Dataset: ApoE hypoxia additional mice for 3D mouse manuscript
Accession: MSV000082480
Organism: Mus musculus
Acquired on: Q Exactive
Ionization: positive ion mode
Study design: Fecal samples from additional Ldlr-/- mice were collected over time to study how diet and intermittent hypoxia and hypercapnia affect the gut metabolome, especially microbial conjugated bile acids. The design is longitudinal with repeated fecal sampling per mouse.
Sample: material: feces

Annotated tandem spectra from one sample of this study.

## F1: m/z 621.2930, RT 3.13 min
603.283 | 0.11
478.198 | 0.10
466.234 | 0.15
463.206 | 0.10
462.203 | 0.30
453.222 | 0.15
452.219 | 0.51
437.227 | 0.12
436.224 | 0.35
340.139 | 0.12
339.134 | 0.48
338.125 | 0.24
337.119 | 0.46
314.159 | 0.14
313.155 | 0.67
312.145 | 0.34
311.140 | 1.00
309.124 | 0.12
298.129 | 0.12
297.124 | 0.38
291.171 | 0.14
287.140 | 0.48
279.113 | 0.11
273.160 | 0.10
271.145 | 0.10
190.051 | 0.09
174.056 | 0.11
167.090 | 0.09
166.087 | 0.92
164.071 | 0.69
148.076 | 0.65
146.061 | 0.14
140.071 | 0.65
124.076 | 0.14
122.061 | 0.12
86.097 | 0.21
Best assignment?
Likely formula C33H40N4O8 ([M+H]+, ion C33H41N4O8+). Class: Tetrapyrroles and derivatives.

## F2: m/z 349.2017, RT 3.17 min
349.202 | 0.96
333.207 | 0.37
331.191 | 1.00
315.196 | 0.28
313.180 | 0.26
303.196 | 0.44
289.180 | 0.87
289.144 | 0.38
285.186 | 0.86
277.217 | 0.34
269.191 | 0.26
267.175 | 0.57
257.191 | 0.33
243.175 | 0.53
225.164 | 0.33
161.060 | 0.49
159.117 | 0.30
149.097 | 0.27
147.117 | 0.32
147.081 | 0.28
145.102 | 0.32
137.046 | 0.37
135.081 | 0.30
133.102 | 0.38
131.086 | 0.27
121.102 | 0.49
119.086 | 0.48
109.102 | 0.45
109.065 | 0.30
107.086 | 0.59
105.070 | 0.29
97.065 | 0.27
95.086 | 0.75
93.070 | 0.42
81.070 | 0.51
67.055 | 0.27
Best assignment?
Composition C20H29O5+; not identified further.

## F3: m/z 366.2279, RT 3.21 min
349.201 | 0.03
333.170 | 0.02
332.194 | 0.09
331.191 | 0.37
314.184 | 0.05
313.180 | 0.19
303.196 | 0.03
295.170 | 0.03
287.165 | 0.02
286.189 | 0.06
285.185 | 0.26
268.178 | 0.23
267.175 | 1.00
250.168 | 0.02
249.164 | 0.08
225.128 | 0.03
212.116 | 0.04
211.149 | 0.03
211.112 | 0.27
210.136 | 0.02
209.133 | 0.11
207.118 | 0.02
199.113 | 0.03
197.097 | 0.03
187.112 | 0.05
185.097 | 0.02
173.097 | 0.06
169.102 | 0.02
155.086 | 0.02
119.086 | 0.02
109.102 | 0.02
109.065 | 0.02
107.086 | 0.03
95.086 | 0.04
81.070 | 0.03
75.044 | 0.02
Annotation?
Likely formula C20H28O5 ([M+NH4]+, ion C20H32NO5+). Class: Prenol lipids.

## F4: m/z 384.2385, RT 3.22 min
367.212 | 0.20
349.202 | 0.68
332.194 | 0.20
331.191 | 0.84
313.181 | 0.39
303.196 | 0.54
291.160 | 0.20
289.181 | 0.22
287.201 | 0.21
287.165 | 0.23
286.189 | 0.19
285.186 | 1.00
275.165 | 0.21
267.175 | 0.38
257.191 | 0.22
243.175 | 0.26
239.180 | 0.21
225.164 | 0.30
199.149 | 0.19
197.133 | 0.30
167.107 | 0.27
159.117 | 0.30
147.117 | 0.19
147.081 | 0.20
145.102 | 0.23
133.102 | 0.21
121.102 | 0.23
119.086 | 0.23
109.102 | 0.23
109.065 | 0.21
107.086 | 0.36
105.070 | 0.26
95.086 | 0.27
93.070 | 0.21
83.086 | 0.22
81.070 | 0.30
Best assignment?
Likely formula C20H30O6 ([M+NH4]+, ion C20H34NO6+).

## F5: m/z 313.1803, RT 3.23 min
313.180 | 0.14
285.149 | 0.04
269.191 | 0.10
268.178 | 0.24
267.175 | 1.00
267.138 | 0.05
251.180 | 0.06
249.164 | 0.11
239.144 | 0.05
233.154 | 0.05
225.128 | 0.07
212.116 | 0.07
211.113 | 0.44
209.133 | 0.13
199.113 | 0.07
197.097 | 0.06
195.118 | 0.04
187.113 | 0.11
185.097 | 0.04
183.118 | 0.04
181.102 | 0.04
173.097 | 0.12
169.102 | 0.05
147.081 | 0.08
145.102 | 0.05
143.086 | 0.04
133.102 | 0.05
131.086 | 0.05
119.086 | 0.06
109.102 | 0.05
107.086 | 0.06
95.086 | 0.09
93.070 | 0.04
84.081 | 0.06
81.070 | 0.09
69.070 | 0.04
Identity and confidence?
Composition C20H25O3+; not identified further.
